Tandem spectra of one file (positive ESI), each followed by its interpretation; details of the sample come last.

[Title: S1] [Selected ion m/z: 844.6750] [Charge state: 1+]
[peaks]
116.9685 ... 49
184.0729 ... 729 C5H15NO4P+
185.0746 ... 52
195.0357 ... 1000
632.6375 ... 48 C42H82NO2+
786.5980 ... 85 C44H85NO8P+ loss of C4H10
826.7339 ... 35
-> Level 3: PC 40:1 | C48H94NO8P | [M+H]+. Retention time: 9.0 min.

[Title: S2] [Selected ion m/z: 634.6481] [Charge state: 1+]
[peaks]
264.2686 ... 10
265.2722 ... 15
266.2845 ... 205 C18H36N+
268.3003 ... 47 C18H38N+
284.2951 ... 35 C18H38NO+
368.3887 ... 82 C24H50NO+
616.6377 ... 331 C42H82NO+ loss of H2O
634.6484 ... 1000 precursor
-> The ion is C42H84NO2+. (p = 1.00). Retention time: 9.0 min.

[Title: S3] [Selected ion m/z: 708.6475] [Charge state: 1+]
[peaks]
311.2571 ... 49 C19H35O3+
325.2719 ... 63
339.2879 ... 330 C21H39O3+
409.3659 ... 391 C26H49O3+
423.3822 ... 90 C27H51O3+
437.3967 ... 69 C28H53O3+
577.5164 ... 48 C37H69O4+
673.6108 ... 1000 C44H81O4+ loss of H2O + NH3
691.6242 ... 98 C44H83O5+ loss of NH3
708.6469 ... 657 precursor
-> [M+NH4]+ of DG 18:1_23:1, C44H82O5 (rule-based lipid annotation). Retention time: 9.2 min.

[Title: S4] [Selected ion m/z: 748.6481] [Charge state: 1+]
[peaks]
184.0745 ... 195 C9H12O4+•
339.2943 ... 21 C24H37N+•
423.3593 ... 77
425.3812 ... 27
448.3832 ... 27
449.3661 ... 73 C28H49O4+
451.3799 ... 63 C28H51O4+
477.3954 ... 90 C30H53O4+
479.4092 ... 31 C30H55O4+
505.4236 ... 65 C32H57O4+
533.4587 ... 19 C34H61O4+
545.4614 ... 20
547.4703 ... 27 C35H63O4+
561.4915 ... 23 C36H65O4+
573.4841 ... 20
575.4955 ... 23 C36H65NO4+•
601.5247 ... 23
607.5528 ... 68
649.6602 ... 146
713.6298 ... 110 C46H83NO4+•
731.6419 ... 126 C46H85NO5+•
748.6472 ... 1000 precursor
-> Precursor ion composition C46H86NO6+; no structure assigned. Retention time: 9.2 min.

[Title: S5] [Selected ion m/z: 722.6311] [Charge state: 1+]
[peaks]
59.0634 ... 37
245.1912 ... 22 C17H25O+
397.3295 ... 26 C24H45O4+
423.3466 ... 433 C26H47O4+
425.3864 ... 26
451.3766 ... 90 C28H51O4+
477.3998 ... 27
494.4828 ... 26
519.4454 ... 22 C33H59O4+
522.5248 ... 91 C34H68NO2+
547.4749 ... 20 C35H63O4+
589.5075 ... 22
603.5328 ... 221 C39H71O4+
607.5563 ... 21
617.5424 ... 27
623.6544 ... 48
631.5712 ... 29
687.6212 ... 79 C44H81NO4+•
704.6906 ... 39
704.7214 ... 31
705.6277 ... 41
722.6233 ... 1000 precursor
-> The ion is best explained as C44H84NO6+. Retention time: 9.2 min.

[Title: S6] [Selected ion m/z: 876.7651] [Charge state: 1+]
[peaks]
535.4708 ... 16
549.4882 ... 47 C35H65O4+
561.4849 ... 27 C36H65O4+
563.5029 ... 89 C36H67O4+
575.5036 ... 99 C37H67O4+
576.5052 ... 25
577.4830 ... 473 C36H65O5+
579.4954 ... 61 C36H67O5+
589.5170 ... 117 C38H69O4+
591.4970 ... 161 C37H67O5+
603.5169 ... 189 C35H71O7+
604.5370 ... 15
605.5106 ... 140
617.5124 ... 34 C39H69O5+
841.7274 ... 50 C54H97O6+ loss of H2O + NH3
859.7334 ... 102
876.7619 ... 1000 precursor
-> The ion is C54H102NO7+. Likely class: Glycerolipids. (p = 0.95). Retention time: 9.5 min.

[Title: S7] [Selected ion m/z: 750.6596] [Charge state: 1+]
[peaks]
451.3753 ... 88
465.3943 ... 32 C29H53O4+
477.3969 ... 47 C30H53O4+
479.4071 ... 186 C30H55O4+
481.4240 ... 61 C30H57O4+
491.4045 ... 40
493.4221 ... 70
494.4921 ... 33 C32H64NO2+
505.4268 ... 56 C32H57O4+
507.4408 ... 125 C32H59O4+
519.4404 ... 45 C33H59O4+
521.4559 ... 78 C33H61O4+
522.5233 ... 125 C34H68NO2+
533.4542 ... 53 C34H61O4+
535.4728 ... 58 C34H63O4+
540.5363 ... 42 C34H70NO3+
547.4719 ... 33 C35H63O4+
549.4907 ... 31 C35H65O4+
563.4972 ... 33
575.5027 ... 28 C37H67O4+
732.7201 ... 61
750.6600 ... 1000 precursor
-> The ion is C46H88NO6+. Likely class: Glycerolipids. (p = 0.99). Retention time: 9.5 min.

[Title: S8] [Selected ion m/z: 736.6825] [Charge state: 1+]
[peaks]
184.0716 ... 33
325.2718 ... 40
339.2881 ... 281 C21H39O3+
437.3979 ... 375 C28H53O3+
451.4145 ... 98 C29H55O3+
701.5624 ... 32
701.6404 ... 1000
719.6462 ... 84
736.6732 ... 584
-> [M+NH4]+ of DG 18:1_25:1, C46H86O5 (rule-based lipid annotation). Retention time: 9.5 min.

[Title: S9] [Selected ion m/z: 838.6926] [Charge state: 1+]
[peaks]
311.2377 ... 43 C22H31O+
493.4247 ... 465 C31H57O4+
517.4244 ... 34
523.4719 ... 60 C33H63O4+
537.4503 ... 110 C33H61O5+
551.5024 ... 520 C35H67O4+
565.4806 ... 1000 C35H65O5+
567.4374 ... 82
569.4589 ... 34
571.4724 ... 33
579.5320 ... 73 C37H71O4+
593.5115 ... 64 C37H69O5+
595.4724 ... 55 C39H63O4+
621.4870 ... 72 C41H65O4+
761.5108 ... 51
773.5408 ... 34
821.6842 ... 159
-> Lipid: TG 50:7 (C53H88O6, [M+NH4]+). Retention time: 9.6 min.

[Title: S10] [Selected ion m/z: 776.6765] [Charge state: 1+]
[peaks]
284.2939 ... 35 C18H38NO+
477.3924 ... 59 C30H53O4+
479.4084 ... 72 C30H55O4+
491.4050 ... 45
502.4967 ... 36 C34H64NO+
504.5137 ... 38 C34H66NO+
505.4246 ... 208 C32H57O4+
507.4394 ... 304 C32H59O4+
519.4419 ... 88 C33H59O4+
520.5062 ... 37 C34H66NO2+
521.4568 ... 75 C33H61O4+
522.5231 ... 406 C34H68NO2+
531.4413 ... 37 C34H59O4+
533.4509 ... 151
535.4720 ... 69 C34H63O4+
540.5315 ... 152
545.4557 ... 77 C35H61O4+
547.4691 ... 93
561.4866 ... 50 C36H65O4+
575.5008 ... 39 C37H67O4+
758.7339 ... 292
776.6769 ... 1000 precursor
-> The ion is C48H90NO6+. Likely class: Glycerolipids. (p = 0.99). Retention time: 9.6 min.

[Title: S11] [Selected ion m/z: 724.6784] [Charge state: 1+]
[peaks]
313.2739 ... 281 C19H37O3+
339.2904 ... 147 C21H39O3+
341.3049 ... 44 C21H41O3+
423.3851 ... 43 C27H51O3+
425.3984 ... 193 C27H53O3+
451.4140 ... 326 C29H55O3+
689.6439 ... 1000 C45H85O4+ loss of H2O + NH3
707.6566 ... 75 C45H87O5+ loss of NH3
724.6784 ... 407 precursor
-> Lipid: DG 42:1 (C45H86O5, [M+NH4]+). Retention time: 9.6 min.

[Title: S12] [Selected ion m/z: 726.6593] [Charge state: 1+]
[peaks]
313.2753 ... 32 C19H37O3+
314.2791 ... 32
339.2928 ... 22
340.2934 ... 32
341.2973 ... 21
425.3880 ... 23
426.4016 ... 43
427.4008 ... 32
439.3765 ... 18 C27H51O4+
451.4179 ... 22 C29H55O3+
452.4161 ... 36
453.3927 ... 316 C28H53O4+
467.4092 ... 153 C29H55O4+
481.4228 ... 430 C30H57O4+
495.4401 ... 250 C31H59O4+
509.4570 ... 255 C32H61O4+
523.4714 ... 171 C33H63O4+
537.4856 ... 72 C34H65O4+
551.5067 ... 19 C35H67O4+
691.6495 ... 315
709.6464 ... 17
726.6606 ... 1000 precursor
-> The ion is C44H88NO6+. Likely class: Glycerolipids. (p = 1.00). Retention time: 9.6 min.

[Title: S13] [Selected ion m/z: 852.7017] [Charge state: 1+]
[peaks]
311.2391 ... 14 C22H31O+
507.4391 ... 160 C32H59O4+
531.4382 ... 14 C34H59O4+
537.4834 ... 26
551.4802 ... 62 C38H63O2+
553.4382 ... 11
565.4981 ... 137 C39H65O2+
579.4983 ... 120 C36H67O5+
581.4567 ... 32 C38H61O4+
583.4714 ... 11 C38H63O4+
585.4841 ... 10
593.5102 ... 21
595.4713 ... 14 C39H63O4+
605.5471 ... 19
609.4867 ... 12 C40H65O4+
621.4847 ... 18 C41H65O4+
623.5026 ... 11 C41H67O4+
770.6302 ... 23 C48H84NO6+ loss of C6H10
817.6675 ... 16 C54H89O5+ loss of H2O + NH3
834.7647 ... 31
835.6929 ... 70
852.7093 ... 1000 precursor
-> Level 3: TG 51:7 | C54H90O6 | [M+NH4]+. Retention time: 9.7 min.

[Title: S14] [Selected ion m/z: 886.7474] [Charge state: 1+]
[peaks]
88.0767 ... 28
100.1131 ... 24
184.0738 ... 11
311.2595 ... 12 C19H35O3+
339.2897 ... 41 C21H39O3+
547.4711 ... 9
549.4830 ... 13
569.4542 ... 12 C37H61O4+
573.4885 ... 41 C37H65O4+
575.5026 ... 280 C37H67O4+
577.5176 ... 88 C37H69O4+
587.4664 ... 29 C37H63O5+
599.4990 ... 16
601.5174 ... 50 C39H69O4+
603.5311 ... 156
613.4857 ... 10
615.4993 ... 23 C39H67O5+
627.5321 ... 11 C41H71O4+
851.7167 ... 35 C55H95O6+ loss of H2O + NH3
869.7190 ... 105 C55H97O7+ loss of NH3
886.7482 ... 1000 precursor
-> Best ion formula, uncertain: C55H100NO7+. Retention time: 9.8 min.

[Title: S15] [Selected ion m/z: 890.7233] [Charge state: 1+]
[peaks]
311.2498 ... 49
339.2899 ... 55 C21H39O3+
545.4560 ... 400 C35H61O4+
549.4875 ... 115 C35H65O4+
573.4849 ... 90 C37H65O4+
575.4994 ... 213
576.5067 ... 52
577.5161 ... 1000 C37H69O4+
579.5247 ... 51
589.4780 ... 126
591.4972 ... 674 C37H67O5+
601.5181 ... 49 C39H69O4+
603.5323 ... 620 C39H71O4+
604.5375 ... 48
605.5477 ... 203 C39H73O4+
617.5139 ... 432 C39H69O5+
619.4809 ... 135 C37H65NO6+•
619.5259 ... 61
621.4860 ... 253 C41H65O4+
623.5057 ... 72 C41H67O4+
855.7432 ... 62
873.7490 ... 516
-> Likely formula C57H92O6 ([M+NH4]+, ion C57H96NO6+). (p = 0.92). Retention time: 9.8 min.

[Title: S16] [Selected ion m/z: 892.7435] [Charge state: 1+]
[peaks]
293.2262 ... 26
311.2488 ... 75
545.4551 ... 25
547.4694 ... 721 C35H63O4+
551.5009 ... 98 C35H67O4+
565.4766 ... 38
573.4877 ... 28
577.5165 ... 416 C37H69O4+
579.5282 ... 53
591.4965 ... 277 C37H67O5+
593.5100 ... 619
605.5472 ... 145
619.5269 ... 554 C39H71O5+
621.4851 ... 296 C41H65O4+
649.5137 ... 68
805.7786 ... 28
875.7288 ... 220
892.7469 ... 1000 precursor
-> Likely formula C57H94O6 ([M+NH4]+, ion C57H98NO6+). Likely class: Glycerolipids. (p = 0.98). Retention time: 9.8 min.

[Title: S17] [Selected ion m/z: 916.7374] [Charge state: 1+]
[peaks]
571.4699 ... 347 C37H63O4+
575.5029 ... 157 C37H67O4+
576.5062 ... 52
577.5147 ... 183
591.4957 ... 60 C37H67O5+
593.5112 ... 103
595.4675 ... 71
599.5042 ... 67 C39H67O4+
601.5153 ... 115
603.5327 ... 1000 C39H71O4+
604.5367 ... 49
605.5467 ... 102
615.4899 ... 53
617.5116 ... 942 C39H69O5+
619.4720 ... 82 C41H63O4+
621.4834 ... 66
629.5486 ... 72 C41H73O4+
643.5251 ... 123
647.5041 ... 151 C43H67O4+
649.5212 ... 93 C43H69O4+
881.7505 ... 95
899.7644 ... 590
-> Level 3: TG 56:10 | C59H94O6 | [M+NH4]+. Retention time: 9.9 min.

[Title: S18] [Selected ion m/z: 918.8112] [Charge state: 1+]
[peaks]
311.2455 ... 88
339.2893 ... 47 C21H39O3+
477.3930 ... 56 C30H53O4+
493.3879 ... 67 C30H53O5+
573.4858 ... 774 C37H65O4+
577.5179 ... 160 C37H69O4+
591.4954 ... 95 C37H67O5+
593.5117 ... 41 C37H69O5+
601.5169 ... 256 C39H69O4+
603.5325 ... 615 C39H71O4+
605.5470 ... 135
617.5133 ... 138 C39H69O5+
619.5269 ... 1000 C39H71O5+
621.4856 ... 238
631.5624 ... 65
645.5427 ... 44 C41H73O5+
647.5013 ... 203
649.5179 ... 73
883.7688 ... 150
901.7738 ... 330
915.8245 ... 30
-> The ion is C57H108NO7+. Likely class: Glycerolipids. (p = 0.99). Retention time: 9.9 min.

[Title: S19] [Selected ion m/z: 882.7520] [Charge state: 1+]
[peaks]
311.2572 ... 30 C19H35O3+
535.4713 ... 71 C34H63O4+
537.4861 ... 97 C34H65O4+
547.4696 ... 72 C35H63O4+
559.4689 ... 77
561.4855 ... 132 C36H65O4+
563.5002 ... 26
573.4855 ... 115 C37H65O4+
575.5021 ... 29 C37H67O4+
583.4721 ... 40 C38H63O4+
585.4846 ... 57
587.4997 ... 35
597.4845 ... 39
609.4878 ... 27 C40H65O4+
611.5009 ... 100 C40H67O4+
613.5144 ... 73
623.5017 ... 32 C41H67O4+
625.5185 ... 23 C41H69O4+
800.6798 ... 30 C50H90NO6+ loss of C6H10
864.8102 ... 25
865.7234 ... 132
882.7488 ... 1000 precursor
-> Formula only (level 4): ion C56H100NO6+; adduct uncertain. Retention time: 10.1 min.

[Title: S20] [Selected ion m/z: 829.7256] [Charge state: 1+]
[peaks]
184.0728 ... 19
313.2763 ... 11 C19H37O3+
499.4545 ... 13 C34H59O2+
509.4573 ... 53 C32H61O4+
521.4574 ... 20 C33H61O4+
523.4748 ... 27 C33H63O4+
523.5056 ... 12
527.4860 ... 12 C36H63O2+
535.4710 ... 62 C34H63O4+
537.4897 ... 57 C34H65O4+
545.4693 ... 12
547.4722 ... 95 C35H63O4+
549.4871 ... 103 C35H65O4+
563.5051 ... 56 C36H67O4+
573.4828 ... 59
575.5024 ... 202 C37H67O4+
577.5181 ... 63 C37H69O4+
601.5190 ... 49 C39H69O4+
603.5386 ... 36 C39H71O4+
811.6871 ... 15
811.7236 ... 43 C53H95O5+ loss of H2O
829.7248 ... 1000 precursor
-> Likely formula C53H96O6 ([M+H]+, ion C53H97O6+). (p = 0.90). Retention time: 10.2 min.

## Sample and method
Species: Homo sapiens
Run details: material: cultured liver cells; method: positive mode QTOF; strain: Huh-7
Project: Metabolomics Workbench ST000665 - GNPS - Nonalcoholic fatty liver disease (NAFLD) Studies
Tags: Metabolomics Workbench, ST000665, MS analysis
